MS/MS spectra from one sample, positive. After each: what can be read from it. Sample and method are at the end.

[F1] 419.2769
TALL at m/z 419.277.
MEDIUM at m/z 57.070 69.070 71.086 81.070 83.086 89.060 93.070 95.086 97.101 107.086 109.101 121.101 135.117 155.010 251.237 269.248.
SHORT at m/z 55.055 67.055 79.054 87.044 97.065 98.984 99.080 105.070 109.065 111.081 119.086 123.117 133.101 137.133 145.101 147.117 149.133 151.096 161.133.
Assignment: Ion C23H40NaO5+, likely [M+Na]+ of C23H40O5; structure open. This ion alone may not settle the call. Estimated probability 0.92. Observed at 5.4 min.
Assigned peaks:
- 55.055 = C4H7+
- 57.070 = C4H9+
- 67.055 = C5H7+
- 69.070 = C5H9+
- 71.086 = C5H11+
- 79.054 = C6H7+
- 81.070 = C6H9+
- 83.086 = C6H11+
- 87.044 = C4H7O2+
- 93.070 = C7H9+
- 95.086 = C7H11+
- 97.065 = C6H9O+
- 97.101 = C7H13+
- 99.080 = C6H11O+
- 105.070 = C8H9+
- 107.086 = C8H11+
- 109.065 = C7H9O+
- 109.101 = C8H13+
- 111.081 = C7H11O+
- 119.086 = C9H11+
- 123.117 = C9H15+
- 137.133 = C10H17+
- 145.101 = C11H13+
- 149.133 = C11H17+
- 151.096 = C6H15O4+
- 161.133 = C12H17+
- 251.237 = C17H31O+
- 269.248 = C17H33O2+
- 419.277 = C23H40NaO5+ (precursor)

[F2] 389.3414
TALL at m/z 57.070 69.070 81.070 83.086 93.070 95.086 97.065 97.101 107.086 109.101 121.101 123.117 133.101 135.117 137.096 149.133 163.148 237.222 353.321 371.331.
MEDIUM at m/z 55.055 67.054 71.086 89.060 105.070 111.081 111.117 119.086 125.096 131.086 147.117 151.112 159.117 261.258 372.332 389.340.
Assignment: The ion is C26H45O2+. Estimated probability 0.99. Observed at 5.9 min.
Assigned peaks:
- 55.055 = C4H7+
- 57.070 = C4H9+
- 67.054 = C5H7+
- 69.070 = C5H9+
- 71.086 = C5H11+
- 81.070 = C6H9+
- 83.086 = C6H11+
- 93.070 = C7H9+
- 95.086 = C7H11+
- 97.065 = C6H9O+
- 97.101 = C7H13+
- 105.070 = C8H9+
- 107.086 = C8H11+
- 109.101 = C8H13+
- 111.081 = C7H11O+
- 111.117 = C8H15+
- 119.086 = C9H11+
- 123.117 = C9H15+
- 131.086 = C10H11+
- 137.096 = C9H13O+
- 149.133 = C11H17+
- 151.112 = C10H15O+
- 159.117 = C12H15+
- 163.148 = C12H19+
- 237.222 = C16H29O+
- 261.258 = C19H33+
- 353.321 = C26H41+ (loss of 2 H2O)
- 371.331 = C26H43O+ (loss of H2O)
- 389.340 = C26H45O2+ (precursor)

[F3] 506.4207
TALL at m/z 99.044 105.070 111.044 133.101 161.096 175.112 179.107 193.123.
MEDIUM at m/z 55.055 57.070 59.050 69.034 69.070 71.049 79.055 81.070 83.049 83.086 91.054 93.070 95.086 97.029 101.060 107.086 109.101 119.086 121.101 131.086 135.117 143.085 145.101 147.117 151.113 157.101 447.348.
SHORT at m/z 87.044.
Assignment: Ion formula probably C31H56NO4+. Estimated probability 0.77. Observed at 6.4 min.
Assigned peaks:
- 55.055 = C4H7+
- 57.070 = C4H9+
- 59.050 = C3H7O+
- 69.034 = C4H5O+
- 69.070 = C5H9+
- 71.049 = C4H7O+
- 79.055 = C6H7+
- 81.070 = C6H9+
- 83.049 = C5H7O+
- 83.086 = C6H11+
- 87.044 = C4H7O2+
- 91.054 = C7H7+
- 93.070 = C7H9+
- 95.086 = C7H11+
- 97.029 = C5H5O2+
- 99.044 = C5H7O2+
- 101.060 = C5H9O2+
- 105.070 = C8H9+
- 107.086 = C8H11+
- 109.101 = C8H13+
- 111.044 = C6H7O2+
- 119.086 = C9H11+
- 131.086 = C10H11+
- 143.085 = C11H11+
- 145.101 = C11H13+
- 151.113 = C10H15O+
- 157.101 = C12H13+
- 161.096 = C11H13O+
- 175.112 = C12H15O+
- 179.107 = C11H15O2+
- 193.123 = C12H17O2+
- 447.348 = C28H47O4+ (loss of C3H9N)

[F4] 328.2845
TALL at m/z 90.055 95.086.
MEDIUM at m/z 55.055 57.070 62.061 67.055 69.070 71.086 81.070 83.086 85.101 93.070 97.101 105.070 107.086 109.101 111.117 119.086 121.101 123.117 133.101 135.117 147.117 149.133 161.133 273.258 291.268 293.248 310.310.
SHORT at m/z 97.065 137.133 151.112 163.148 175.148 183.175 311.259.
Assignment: The ion is C19H38NO3+. Likely class: Carboxylic acids and derivatives. Estimated probability 1.00. Observed at 5.6 min.
Assigned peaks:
- 55.055 = C4H7+
- 57.070 = C4H9+
- 62.061 = C2H8NO+
- 67.055 = C5H7+
- 69.070 = C5H9+
- 71.086 = C5H11+
- 81.070 = C6H9+
- 83.086 = C6H11+
- 85.101 = C6H13+
- 90.055 = C3H8NO2+
- 93.070 = C7H9+
- 95.086 = C7H11+
- 97.101 = C7H13+
- 105.070 = C8H9+
- 107.086 = C8H11+
- 109.101 = C8H13+
- 111.117 = C8H15+
- 119.086 = C9H11+
- 123.117 = C9H15+
- 137.133 = C10H17+
- 149.133 = C11H17+
- 161.133 = C12H17+
- 163.148 = C12H19+
- 175.148 = C13H19+
- 183.175 = C12H23O+
- 293.248 = C19H33O2+ (loss of H2O + NH3)
- 311.259 = C19H35O3+ (loss of NH3)

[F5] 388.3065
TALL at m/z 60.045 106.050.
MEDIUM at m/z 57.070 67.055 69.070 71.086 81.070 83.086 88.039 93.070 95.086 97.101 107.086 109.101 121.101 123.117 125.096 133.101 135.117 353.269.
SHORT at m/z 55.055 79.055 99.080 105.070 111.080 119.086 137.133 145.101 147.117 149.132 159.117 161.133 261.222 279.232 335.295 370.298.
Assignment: Ion formula probably C21H42NO5+. Estimated probability 0.65. Observed at 5.3 min.
Assigned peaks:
- 57.070 = C4H9+
- 60.045 = C2H6NO+
- 67.055 = C5H7+
- 69.070 = C5H9+
- 71.086 = C5H11+
- 81.070 = C6H9+
- 83.086 = C6H11+
- 88.039 = C3H6NO2+
- 93.070 = C7H9+
- 95.086 = C7H11+
- 97.101 = C7H13+
- 106.050 = C3H8NO3+
- 107.086 = C8H11+
- 109.101 = C8H13+
- 119.086 = C9H11+
- 123.117 = C9H15+
- 149.132 = C11H17+
- 353.269 = C21H37O4+ (loss of H2O + NH3)

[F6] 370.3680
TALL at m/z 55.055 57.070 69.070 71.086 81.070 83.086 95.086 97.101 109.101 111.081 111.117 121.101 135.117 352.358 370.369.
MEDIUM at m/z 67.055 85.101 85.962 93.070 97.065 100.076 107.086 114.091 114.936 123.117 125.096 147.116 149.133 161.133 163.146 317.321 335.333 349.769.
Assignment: The ion is C23H48NO2+. Likely class: Fatty Acyls. Estimated probability 0.96. Observed at 6.4 min.
Assigned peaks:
- 55.055 = C4H7+
- 57.070 = C4H9+
- 67.055 = C5H7+
- 69.070 = C5H9+
- 71.086 = C5H11+
- 81.070 = C6H9+
- 83.086 = C6H11+
- 85.101 = C6H13+
- 93.070 = C7H9+
- 95.086 = C7H11+
- 97.065 = C6H9O+
- 97.101 = C7H13+
- 100.076 = C5H10NO+
- 107.086 = C8H11+
- 109.101 = C8H13+
- 111.081 = C7H11O+
- 111.117 = C8H15+
- 114.091 = C6H12NO+
- 123.117 = C9H15+
- 149.133 = C11H17+
- 161.133 = C12H17+
- 317.321 = C23H41+ (loss of 2 H2O + NH3)
- 352.358 = C23H46NO+ (loss of H2O)
- 370.369 = C23H48NO2+ (precursor)

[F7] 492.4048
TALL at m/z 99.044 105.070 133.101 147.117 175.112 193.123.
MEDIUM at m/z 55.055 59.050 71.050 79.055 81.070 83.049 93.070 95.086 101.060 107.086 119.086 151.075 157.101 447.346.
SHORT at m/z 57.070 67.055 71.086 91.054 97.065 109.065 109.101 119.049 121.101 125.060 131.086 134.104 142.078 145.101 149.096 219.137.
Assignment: Ion C30H54NO4+, likely [M+NH4]+ of C30H50O4; structure open. Estimated probability 0.91. Observed at 6.2 min.
Assigned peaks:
- 55.055 = C4H7+
- 59.050 = C3H7O+
- 71.050 = C4H7O+
- 79.055 = C6H7+
- 81.070 = C6H9+
- 83.049 = C5H7O+
- 93.070 = C7H9+
- 95.086 = C7H11+
- 99.044 = C5H7O2+
- 101.060 = C5H9O2+
- 105.070 = C8H9+
- 107.086 = C8H11+
- 109.101 = C8H13+
- 119.086 = C9H11+
- 131.086 = C10H11+
- 151.075 = C9H11O2+
- 157.101 = C12H13+
- 175.112 = C12H15O+
- 193.123 = C12H17O2+
- 219.137 = C14H19O2+
- 447.346 = C28H47O4+ (loss of C2H7N)

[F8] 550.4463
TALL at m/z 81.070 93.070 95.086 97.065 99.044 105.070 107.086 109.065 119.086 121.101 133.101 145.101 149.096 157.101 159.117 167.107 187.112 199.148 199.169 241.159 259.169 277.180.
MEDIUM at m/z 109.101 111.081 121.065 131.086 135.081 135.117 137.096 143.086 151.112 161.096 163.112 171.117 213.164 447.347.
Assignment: Ion C33H60NO5+, likely [M+NH4]+ of C33H56O5; structure open. Estimated probability 0.93. Observed at 6.2 min.
Assigned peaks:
- 81.070 = C6H9+
- 93.070 = C7H9+
- 95.086 = C7H11+
- 97.065 = C6H9O+
- 99.044 = C5H7O2+
- 105.070 = C8H9+
- 107.086 = C8H11+
- 109.065 = C7H9O+
- 109.101 = C8H13+
- 111.081 = C7H11O+
- 119.086 = C9H11+
- 121.065 = C8H9O+
- 131.086 = C10H11+
- 135.081 = C9H11O+
- 137.096 = C9H13O+
- 143.086 = C11H11+
- 145.101 = C11H13+
- 149.096 = C10H13O+
- 151.112 = C10H15O+
- 157.101 = C12H13+
- 159.117 = C12H15+
- 161.096 = C11H13O+
- 163.112 = C11H15O+
- 167.107 = C10H15O2+
- 171.117 = C13H15+
- 187.112 = C13H15O+
- 199.148 = C15H19+
- 199.169 = C12H23O2+
- 213.164 = C16H21+
- 241.159 = C17H21O+
- 259.169 = C17H23O2+
- 277.180 = C17H25O3+
- 447.347 = C28H47O4+

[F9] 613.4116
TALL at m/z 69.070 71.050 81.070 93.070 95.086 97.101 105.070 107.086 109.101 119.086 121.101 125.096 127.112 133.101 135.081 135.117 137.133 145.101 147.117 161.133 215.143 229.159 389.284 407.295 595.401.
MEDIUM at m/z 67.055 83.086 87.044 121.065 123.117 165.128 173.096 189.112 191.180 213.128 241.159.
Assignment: The ion is C37H57O7+. Estimated probability 0.99. Observed at 5.3 min.
Assigned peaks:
- 67.055 = C5H7+
- 69.070 = C5H9+
- 71.050 = C4H7O+
- 81.070 = C6H9+
- 83.086 = C6H11+
- 87.044 = C4H7O2+
- 93.070 = C7H9+
- 95.086 = C7H11+
- 97.101 = C7H13+
- 105.070 = C8H9+
- 107.086 = C8H11+
- 109.101 = C8H13+
- 119.086 = C9H11+
- 121.065 = C8H9O+
- 123.117 = C9H15+
- 127.112 = C8H15O+
- 135.081 = C9H11O+
- 137.133 = C10H17+
- 145.101 = C11H13+
- 161.133 = C12H17+
- 165.128 = C11H17O+
- 173.096 = C12H13O+
- 189.112 = C9H17O4+
- 191.180 = C14H23+
- 213.128 = C15H17O+
- 215.143 = C15H19O+
- 229.159 = C16H21O+
- 241.159 = C17H21O+
- 389.284 = C28H37O+
- 407.295 = C28H39O2+
- 595.401 = C37H55O6+ (loss of H2O)

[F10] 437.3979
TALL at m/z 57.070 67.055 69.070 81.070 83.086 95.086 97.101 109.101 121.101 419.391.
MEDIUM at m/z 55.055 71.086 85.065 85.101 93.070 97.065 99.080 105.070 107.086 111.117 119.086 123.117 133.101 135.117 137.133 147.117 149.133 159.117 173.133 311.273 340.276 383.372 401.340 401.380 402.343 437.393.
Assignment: The ion is C28H53O3+. Likely class: Fatty Acyls. Estimated probability 0.97. Observed at 5.9 min.
Assigned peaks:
- 55.055 = C4H7+
- 57.070 = C4H9+
- 67.055 = C5H7+
- 69.070 = C5H9+
- 71.086 = C5H11+
- 81.070 = C6H9+
- 83.086 = C6H11+
- 85.065 = C5H9O+
- 85.101 = C6H13+
- 93.070 = C7H9+
- 95.086 = C7H11+
- 97.065 = C6H9O+
- 97.101 = C7H13+
- 99.080 = C6H11O+
- 105.070 = C8H9+
- 107.086 = C8H11+
- 109.101 = C8H13+
- 111.117 = C8H15+
- 119.086 = C9H11+
- 123.117 = C9H15+
- 137.133 = C10H17+
- 149.133 = C11H17+
- 159.117 = C12H15+
- 173.133 = C13H17+
- 401.380 = C28H49O+ (loss of 2 H2O)
- 419.391 = C28H51O2+ (loss of H2O)

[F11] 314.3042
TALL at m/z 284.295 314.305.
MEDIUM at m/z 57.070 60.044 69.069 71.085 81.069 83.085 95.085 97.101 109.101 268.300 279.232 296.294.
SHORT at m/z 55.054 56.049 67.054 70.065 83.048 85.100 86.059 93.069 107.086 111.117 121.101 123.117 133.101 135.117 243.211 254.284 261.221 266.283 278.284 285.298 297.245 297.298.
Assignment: The ion is C19H40NO2+. Estimated probability 1.00. Observed at 5.4 min.
Assigned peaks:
- 55.054 = C4H7+
- 56.049 = C3H6N+
- 57.070 = C4H9+
- 60.044 = C2H6NO+
- 67.054 = C5H7+
- 69.069 = C5H9+
- 70.065 = C4H8N+
- 71.085 = C5H11+
- 81.069 = C6H9+
- 83.048 = C5H7O+
- 83.085 = C6H11+
- 85.100 = C6H13+
- 86.059 = C4H8NO+
- 97.101 = C7H13+
- 107.086 = C8H11+
- 109.101 = C8H13+
- 111.117 = C8H15+
- 123.117 = C9H15+
- 254.284 = C17H36N+ (loss of C2H4O2)
- 266.283 = C18H36N+ (loss of CH4O2)
- 268.300 = C18H38N+ (loss of CH2O2)
- 278.284 = C19H36N+ (loss of 2 H2O)
- 284.295 = C18H38NO+ (loss of CH2O)
- 296.294 = C19H38NO+ (loss of H2O)
- 314.305 = C19H40NO2+ (precursor)
Possible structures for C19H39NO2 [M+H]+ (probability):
- 2-amino-1-hydroxynonadecan-3-one, CCCCCCCCCCCCCCCCC(=O)C(N)CO, p=0.10
- none of these, p=0.90

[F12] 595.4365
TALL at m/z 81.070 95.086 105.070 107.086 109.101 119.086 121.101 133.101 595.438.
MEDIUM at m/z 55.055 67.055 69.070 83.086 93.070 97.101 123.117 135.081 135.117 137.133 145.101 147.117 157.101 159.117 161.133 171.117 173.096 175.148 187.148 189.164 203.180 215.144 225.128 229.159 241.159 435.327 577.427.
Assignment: Level 4: C38H59O5+. Observed at 5.5 min.
Assigned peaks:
- 55.055 = C4H7+
- 67.055 = C5H7+
- 69.070 = C5H9+
- 81.070 = C6H9+
- 83.086 = C6H11+
- 93.070 = C7H9+
- 95.086 = C7H11+
- 97.101 = C7H13+
- 105.070 = C8H9+
- 107.086 = C8H11+
- 109.101 = C8H13+
- 119.086 = C9H11+
- 123.117 = C9H15+
- 135.081 = C9H11O+
- 137.133 = C10H17+
- 145.101 = C11H13+
- 157.101 = C12H13+
- 159.117 = C12H15+
- 161.133 = C12H17+
- 171.117 = C13H15+
- 173.096 = C12H13O+
- 175.148 = C13H19+
- 187.148 = C14H19+
- 189.164 = C14H21+
- 203.180 = C15H23+
- 215.144 = C15H19O+
- 225.128 = C16H17O+
- 229.159 = C16H21O+
- 241.159 = C17H21O+
- 435.327 = C30H43O2+
- 577.427 = C38H57O4+ (loss of H2O)
- 595.438 = C38H59O5+ (precursor)

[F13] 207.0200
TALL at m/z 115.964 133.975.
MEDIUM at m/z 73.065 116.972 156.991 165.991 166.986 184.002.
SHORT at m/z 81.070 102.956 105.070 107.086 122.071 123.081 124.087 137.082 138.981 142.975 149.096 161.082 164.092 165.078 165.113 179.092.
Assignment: Unknown. Observed at 7.0 min.

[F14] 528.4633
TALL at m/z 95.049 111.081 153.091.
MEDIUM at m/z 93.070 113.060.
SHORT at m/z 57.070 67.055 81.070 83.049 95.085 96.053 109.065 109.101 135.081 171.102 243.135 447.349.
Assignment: Level 4: C31H62NO5+. Observed at 6.7 min.
Assigned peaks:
- 93.070 = C7H9+
- 95.049 = C6H7O+
- 111.081 = C7H11O+
- 113.060 = C6H9O2+
- 153.091 = C9H13O2+

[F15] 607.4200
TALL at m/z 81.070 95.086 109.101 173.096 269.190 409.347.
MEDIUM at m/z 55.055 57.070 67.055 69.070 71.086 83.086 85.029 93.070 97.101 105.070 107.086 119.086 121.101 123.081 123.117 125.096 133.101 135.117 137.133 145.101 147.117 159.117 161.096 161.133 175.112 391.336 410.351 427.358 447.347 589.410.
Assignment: Ion C35H59O8+, likely [M+H]+ of C35H58O8; structure open. Estimated probability 0.75. Observed at 5.4 min.
Assigned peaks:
- 55.055 = C4H7+
- 57.070 = C4H9+
- 67.055 = C5H7+
- 69.070 = C5H9+
- 71.086 = C5H11+
- 81.070 = C6H9+
- 83.086 = C6H11+
- 85.029 = C4H5O2+
- 93.070 = C7H9+
- 95.086 = C7H11+
- 97.101 = C7H13+
- 105.070 = C8H9+
- 107.086 = C8H11+
- 109.101 = C8H13+
- 119.086 = C9H11+
- 123.117 = C9H15+
- 137.133 = C10H17+
- 145.101 = C11H13+
- 159.117 = C12H15+
- 161.096 = C11H13O+
- 161.133 = C12H17+
- 173.096 = C12H13O+
- 175.112 = C12H15O+
- 269.190 = C19H25O+
- 409.347 = C29H45O+
- 427.358 = C29H47O2+
- 447.347 = C28H47O4+
- 589.410 = C35H57O7+ (loss of H2O)

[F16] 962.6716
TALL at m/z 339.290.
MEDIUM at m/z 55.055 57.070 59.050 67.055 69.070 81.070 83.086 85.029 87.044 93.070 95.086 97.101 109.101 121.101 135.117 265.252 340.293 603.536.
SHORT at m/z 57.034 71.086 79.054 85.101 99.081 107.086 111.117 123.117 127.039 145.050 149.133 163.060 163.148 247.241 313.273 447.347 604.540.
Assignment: [M+NH4]+ of DGDG 18:1_18:1, C51H92O15 (rule-based lipid annotation). Chain lengths come from the fragments; sn-positions and double-bond positions are open. Observed at 7.2 min.
Assigned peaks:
- 55.055 = C4H7+
- 57.034 = C3H5O+
- 57.070 = C4H9+
- 59.050 = C3H7O+
- 67.055 = C5H7+
- 69.070 = C5H9+
- 81.070 = C6H9+
- 83.086 = C6H11+
- 85.029 = C4H5O2+
- 87.044 = C4H7O2+
- 93.070 = C7H9+
- 95.086 = C7H11+
- 97.101 = C7H13+
- 107.086 = C8H11+
- 109.101 = C8H13+
- 111.117 = C8H15+
- 123.117 = C9H15+
- 127.039 = C6H7O3+
- 145.050 = C6H9O4+
- 149.133 = C11H17+
- 163.060 = C6H11O5+
- 265.252 = C18H33O+
- 339.290 = C21H39O3+
- 603.536 = C39H71O4+

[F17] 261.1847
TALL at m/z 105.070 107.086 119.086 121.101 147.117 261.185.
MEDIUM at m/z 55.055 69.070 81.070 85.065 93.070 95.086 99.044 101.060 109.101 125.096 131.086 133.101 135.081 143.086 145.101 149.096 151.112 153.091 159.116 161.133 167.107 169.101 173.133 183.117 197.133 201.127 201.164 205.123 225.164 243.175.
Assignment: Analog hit: 7-methylidene-10-oxo-4-propan-2-ylundec-5-enoic acid | C=C(C=CC(CCC(=O)O)C(C)C)CCC(C)=O | [M+H-H2O]+ | delta +26.0157 | +C2H2. That gives C17H25O2+. Most simply C2H2 more (two carbons and a double bond), position undetermined. Treat the relationship as a lead only. Observed at 7.1 min.
Assigned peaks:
- 55.055 = C4H7+
- 69.070 = C5H9+
- 81.070 = C6H9+
- 85.065 = C5H9O+
- 93.070 = C7H9+
- 95.086 = C7H11+
- 101.060 = C5H9O2+
- 105.070 = C8H9+
- 107.086 = C8H11+
- 109.101 = C8H13+
- 119.086 = C9H11+
- 131.086 = C10H11+
- 135.081 = C9H11O+
- 145.101 = C11H13+
- 149.096 = C10H13O+
- 159.116 = C12H15+
- 161.133 = C12H17+
- 173.133 = C13H17+ (loss of C4H8O2)
- 183.117 = C14H15+ (loss of C3H10O2)
- 201.127 = C14H17O+ (loss of C3H8O)
- 201.164 = C15H21+ (loss of C2H4O2)
- 205.123 = C13H17O2+ (loss of C4H8)
- 225.164 = C17H21+ (loss of 2 H2O)
- 243.175 = C17H23O+ (loss of H2O)
- 261.185 = C17H25O2+ (precursor)

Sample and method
Organism or sample type: Homo sapiens
Acquired on: Q Exactive
Extract: ethanol-water (9:1)
Method: C18 positive ESI, Q Exactive
Material: oral cavity
Clinical group: healthy
Data set: Amerindians UrbanizationGradient
